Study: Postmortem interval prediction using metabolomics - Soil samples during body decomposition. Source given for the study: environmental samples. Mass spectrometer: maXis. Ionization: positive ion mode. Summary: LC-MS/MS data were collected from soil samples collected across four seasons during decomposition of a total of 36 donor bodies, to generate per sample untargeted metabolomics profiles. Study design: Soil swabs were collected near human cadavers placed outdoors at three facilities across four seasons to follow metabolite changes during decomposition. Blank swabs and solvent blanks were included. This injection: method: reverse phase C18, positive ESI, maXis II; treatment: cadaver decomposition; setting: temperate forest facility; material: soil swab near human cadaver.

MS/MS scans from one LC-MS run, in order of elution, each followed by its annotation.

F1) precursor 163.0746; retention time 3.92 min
163.0744 = 1.000 <precursor>; 105.0327 = 0.261 <C7H5O+ (loss of C3H6O)>; 105.0059 = 0.042; 106.0416 = 0.028; 91.0548 = 0.020 <C7H7+ (loss of C3H4O2)>; 119.0014 = 0.019
Annotation: The ion is C10H11O2+. May be an in-source fragment. Confidence 1.00.

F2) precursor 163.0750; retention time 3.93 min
163.0746 = 1.000 <precursor>; 105.0329 = 0.251 <C7H5O+ (loss of C3H6O)>; 106.0333 = 0.026; 104.9966 = 0.019; 131.0496 = 0.013 <C9H7O+ (loss of CH4O)>; 145.1050 = 0.010; 131.9681 = 0.010; 151.1566 = 0.007
Annotation: The ion is C10H11O2+. May be an in-source fragment. Confidence 1.00.

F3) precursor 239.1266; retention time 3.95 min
163.0739 = 1.000 <C10H11O2+ (loss of C3H8O2)>; 105.0340 = 0.136 <C7H5O+>; 164.0772 = 0.135; 117.0865 = 0.032; 239.1239 = 0.028
Annotation: C13H19O4+; most likely C13H18O4 as [M+H]+. No structure assigned. Class: Benzene and substituted derivatives. Confidence 1.00.
Structure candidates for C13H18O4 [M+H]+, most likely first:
- 30% 1-(2-hydroxypropoxy)propan-2-yl benzoate, CC(O)COCC(C)OC(=O)c1ccccc1
- 12% 3-(3-hydroxypropoxy)propyl benzoate, O=C(OCCCOCCCO)c1ccccc1
- 6% 2-(2-hydroxypropoxy)propyl benzoate, CC(O)COC(C)COC(=O)c1ccccc1
- 6% 1-(1-hydroxypropan-2-yloxy)propan-2-yl benzoate, CC(CO)OCC(C)OC(=O)c1ccccc1
- 3% 2-(1-hydroxypropan-2-yloxy)propyl benzoate, CC(CO)OC(C)COC(=O)c1ccccc1
- 43% not listed

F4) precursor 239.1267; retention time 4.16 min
163.0745 = 1.000 <C10H11O2+ (loss of C3H8O2)>; 105.0336 = 0.231 <C7H5O+>; 164.0809 = 0.111; 117.0911 = 0.082 <C6H13O2+>; 239.1302 = 0.080 <precursor>; 164.0450 = 0.027; 165.0889 = 0.024
Annotation: C13H19O4+; most likely C13H18O4 as [M+H]+. No structure assigned. Class: Benzene and substituted derivatives. Confidence 0.99.
Structure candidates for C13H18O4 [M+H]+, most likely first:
- 30% 1-(2-hydroxypropoxy)propan-2-yl benzoate, CC(O)COCC(C)OC(=O)c1ccccc1
- 12% 3-(3-hydroxypropoxy)propyl benzoate, O=C(OCCCOCCCO)c1ccccc1
- 6% 2-(2-hydroxypropoxy)propyl benzoate, CC(O)COC(C)COC(=O)c1ccccc1
- 6% 1-(1-hydroxypropan-2-yloxy)propan-2-yl benzoate, CC(CO)OCC(C)OC(=O)c1ccccc1
- 3% 2-(1-hydroxypropan-2-yloxy)propyl benzoate, CC(CO)OC(C)COC(=O)c1ccccc1
- 43% not listed

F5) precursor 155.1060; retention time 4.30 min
109.1015 = 1.000 <C8H13+ (loss of CH2O2)>; 155.1059 = 0.608 <precursor>; 137.0952 = 0.158 <C9H13O+ (loss of H2O)>; 110.1037 = 0.053; 95.0854 = 0.052 <C7H11+ (loss of C2H4O2)>; 95.0457 = 0.025; 99.0467 = 0.023
Annotation: C9H15O2+; most likely C9H14O2 as [M+H]+. No structure assigned. Confidence 0.98.
Structure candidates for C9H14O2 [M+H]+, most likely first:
- 43% 2-nonen-4-olide, CCCCCC1C=CC(=O)O1
- 5% 2-butan-2-yl-2,3-dihydropyran-6-one, CCC(C)C1CC=CC(=O)O1
- 3% 2-butyl-3-methyl-2H-furan-5-one, CCCCC1OC(=O)C=C1C
- 49% not listed

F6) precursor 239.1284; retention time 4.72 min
163.0744 = 1.000 <C10H11O2+ (loss of C3H8O2)>; 105.0348 = 0.446 <C7H5O+>; 164.0800 = 0.132; 117.0924 = 0.113 <C6H13O2+>; 181.1203 = 0.112 <C11H17O2+ (loss of C2H2O2)>; 207.1623 = 0.110; 104.9780 = 0.100; 233.0672 = 0.095; 105.0135 = 0.080; 121.0668 = 0.079; 123.0407 = 0.079; 198.1917 = 0.079; 225.0249 = 0.077; 97.0993 = 0.073 <C7H13+>; 165.0927 = 0.059 <C10H13O2+ (loss of C3H6O2)>; 125.0976 = 0.036
Annotation: C13H19O4+; most likely C13H18O4 as [M+H]+. No structure assigned. Class: Benzene and substituted derivatives. Confidence 0.94.
Structure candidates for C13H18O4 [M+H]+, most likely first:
- 30% 1-(2-hydroxypropoxy)propan-2-yl benzoate, CC(O)COCC(C)OC(=O)c1ccccc1
- 12% 3-(3-hydroxypropoxy)propyl benzoate, O=C(OCCCOCCCO)c1ccccc1
- 6% 2-(2-hydroxypropoxy)propyl benzoate, CC(O)COC(C)COC(=O)c1ccccc1
- 6% 1-(1-hydroxypropan-2-yloxy)propan-2-yl benzoate, CC(CO)OCC(C)OC(=O)c1ccccc1
- 3% 2-(1-hydroxypropan-2-yloxy)propyl benzoate, CC(CO)OC(C)COC(=O)c1ccccc1
- 43% not listed

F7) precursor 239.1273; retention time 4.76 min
163.0750 = 1.000 <C10H11O2+ (loss of C3H8O2)>; 105.0337 = 0.269 <C7H5O+>; 164.0765 = 0.169; 105.0553 = 0.100 <C4H9O3+>; 181.1242 = 0.093 <C11H17O2+ (loss of C2H2O2)>; 199.0750 = 0.065; 165.0828 = 0.063; 151.1111 = 0.060 <C10H15O+ (loss of C3H4O3)>; 189.0424 = 0.058; 117.0747 = 0.054; 152.0921 = 0.054; 115.0779 = 0.052; 163.0300 = 0.052; 99.0773 = 0.048; 105.0176 = 0.046 <C3H5O4+>; 189.0914 = 0.046 <C12H13O2+ (loss of CH6O2)>; 117.0903 = 0.044 <C6H13O2+>; 178.1204 = 0.042; 198.1817 = 0.041; 144.9598 = 0.040; 145.0969 = 0.022
Annotation: C13H19O4+; most likely C13H18O4 as [M+H]+. No structure assigned. Class: Benzene and substituted derivatives. Confidence 0.94.
Structure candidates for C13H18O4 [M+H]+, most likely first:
- 30% 1-(2-hydroxypropoxy)propan-2-yl benzoate, CC(O)COCC(C)OC(=O)c1ccccc1
- 12% 3-(3-hydroxypropoxy)propyl benzoate, O=C(OCCCOCCCO)c1ccccc1
- 6% 2-(2-hydroxypropoxy)propyl benzoate, CC(O)COC(C)COC(=O)c1ccccc1
- 6% 1-(1-hydroxypropan-2-yloxy)propan-2-yl benzoate, CC(CO)OCC(C)OC(=O)c1ccccc1
- 3% 2-(1-hydroxypropan-2-yloxy)propyl benzoate, CC(CO)OC(C)COC(=O)c1ccccc1
- 43% not listed

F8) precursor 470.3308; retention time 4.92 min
171.1367 = 1.000 <C10H19O2+>; 470.3307 = 0.244 <precursor>; 453.3057 = 0.190 <C22H45O9+ (loss of NH3)>; 172.1403 = 0.094; 454.3076 = 0.061; 261.1049 = 0.040; 177.1142 = 0.032; 261.0665 = 0.026; 233.0735 = 0.022
Annotation: C22H48NO9+; most likely C22H44O9 as [M+NH4]+. No structure assigned. Class: Fatty Acyls. Confidence 0.99.
Structure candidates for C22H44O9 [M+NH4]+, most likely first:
- 49% CCCCCCCC(=O)OCCOCCOCCOCCOCCOCCOCCO
- 25% CCCCC(CC)C(=O)OCCOCCOCCOCCOCCOCCOCCO
- 26% not listed

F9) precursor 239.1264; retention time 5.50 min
163.0747 = 1.000 <C10H11O2+ (loss of C3H8O2)>; 117.0915 = 0.140 <C6H13O2+>; 105.0342 = 0.134 <C7H5O+>; 164.0792 = 0.123; 163.0498 = 0.099; 163.0067 = 0.085; 207.1384 = 0.083; 221.1182 = 0.071 <C13H17O3+ (loss of H2O)>; 164.0471 = 0.068; 195.0777 = 0.065; 203.1644 = 0.065; 147.1130 = 0.059; 164.8532 = 0.035; 227.0886 = 0.035
Annotation: C13H19O4+; most likely C13H18O4 as [M+H]+. No structure assigned. Class: Benzene and substituted derivatives. Confidence 0.95.
Structure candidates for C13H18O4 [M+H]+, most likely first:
- 30% 1-(2-hydroxypropoxy)propan-2-yl benzoate, CC(O)COCC(C)OC(=O)c1ccccc1
- 12% 3-(3-hydroxypropoxy)propyl benzoate, O=C(OCCCOCCCO)c1ccccc1
- 6% 2-(2-hydroxypropoxy)propyl benzoate, CC(O)COC(C)COC(=O)c1ccccc1
- 6% 1-(1-hydroxypropan-2-yloxy)propan-2-yl benzoate, CC(CO)OCC(C)OC(=O)c1ccccc1
- 3% 2-(1-hydroxypropan-2-yloxy)propyl benzoate, CC(CO)OC(C)COC(=O)c1ccccc1
- 43% not listed

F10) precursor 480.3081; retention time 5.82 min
246.1458 = 1.000; 480.3108 = 0.979 <precursor>; 339.2851 = 0.792; 247.1558 = 0.182; 133.0838 = 0.179; 199.1666 = 0.177; 340.2951 = 0.121; 203.1472 = 0.115; 340.2693 = 0.108; 125.0661 = 0.103; 257.2286 = 0.095 <C19H29+>; 329.2005 = 0.095; 163.0549 = 0.091 <C13H7+>; 478.1987 = 0.084; 151.1189 = 0.077; 153.0986 = 0.076; 336.2176 = 0.076; 461.1736 = 0.074; 366.1177 = 0.071; 431.3227 = 0.071; 219.0334 = 0.070; 303.1805 = 0.070
Annotation: LPE 18:1, C23H46NO7P, [M+H]+; lysophosphatidylethanolamine by its class-specific fragments.

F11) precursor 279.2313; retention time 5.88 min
279.2313 = 1.000 <precursor>; 95.0840 = 0.185 <C7H11+>; 137.1340 = 0.143 <C10H17+>; 109.1029 = 0.139 <C8H13+>; 123.1177 = 0.114 <C9H15+>; 151.1488 = 0.086 <C11H19+>; 261.2123 = 0.062; 209.1539 = 0.049 <C13H21O2+ (loss of C5H10)>; 173.1320 = 0.048; 261.1859 = 0.046; 81.0711 = 0.039 <C6H9+>; 191.1508 = 0.036; 163.1142 = 0.035; 205.1342 = 0.032; 263.2323 = 0.030; 243.2109 = 0.030 <C18H27+ (loss of 2 H2O)>; 169.1155 = 0.028; 223.1534 = 0.028; 107.0935 = 0.027; 179.1355 = 0.026; 111.1126 = 0.025; 131.0808 = 0.024
Annotation: The ion is C18H31O2+. Confidence 0.98.

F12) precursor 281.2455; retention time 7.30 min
263.2355 = 1.000 <C18H31O+ (loss of H2O)>; 281.2465 = 0.641 <precursor>; 245.2265 = 0.584 <C18H29+ (loss of 2 H2O)>; 97.1023 = 0.443 <C7H13+>; 125.1318 = 0.276 <C9H17+>; 211.1708 = 0.259 <C13H23O2+ (loss of C5H10)>; 111.1163 = 0.257 <C8H15+>; 165.1618 = 0.233 <C12H21+>; 179.1458 = 0.204; 165.1279 = 0.190 <C11H17O+>; 264.2273 = 0.186; 161.1318 = 0.171; 263.1913 = 0.151; 179.1797 = 0.145 <C13H23+>; 153.1283 = 0.123 <C10H17O+>; 193.1591 = 0.117 <C13H21O+ (loss of C5H12O)>; 115.0735 = 0.115 <C6H11O2+>; 109.1036 = 0.114; 95.0810 = 0.113; 189.1609 = 0.102; 137.1021 = 0.095; 265.2437 = 0.082
Annotation: The ion is C18H33O2+. Class: Fatty Acyls. Confidence 1.00.

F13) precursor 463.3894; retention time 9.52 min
98.9844 = 1.000 <H4O4P+>; 463.3909 = 0.300 <precursor>; 211.1091 = 0.263 <C8H20O4P+>; 351.2643 = 0.190 <C18H40O4P+>; 323.2339 = 0.145 <C16H36O4P+>; 239.1399 = 0.088 <C10H24O4P+>; 352.2698 = 0.032; 116.9951 = 0.027
Annotation: C26H56O4P+; most likely C26H55O4P as [M+H]+. No structure assigned. Class: Organic phosphoric acids and derivatives. Confidence 0.96.
Structure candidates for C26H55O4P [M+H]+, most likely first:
- 46% decyl dioctyl phosphate, CCCCCCCCCCOP(=O)(OCCCCCCCC)OCCCCCCCC
- 8% decyl bis(6-methylheptyl) phosphate, CCCCCCCCCCOP(=O)(OCCCCCC(C)C)OCCCCCC(C)C
- 3% bis(2-ethylhexyl) 8-methylnonyl phosphate, CCCCC(CC)COP(=O)(OCCCCCCCC(C)C)OCC(CC)CCCC
- 3% CCCCCCCCCCOP(=O)(OCC(CC)CCCC)OCC(CC)CCCC (in silico)
- 40% not listed
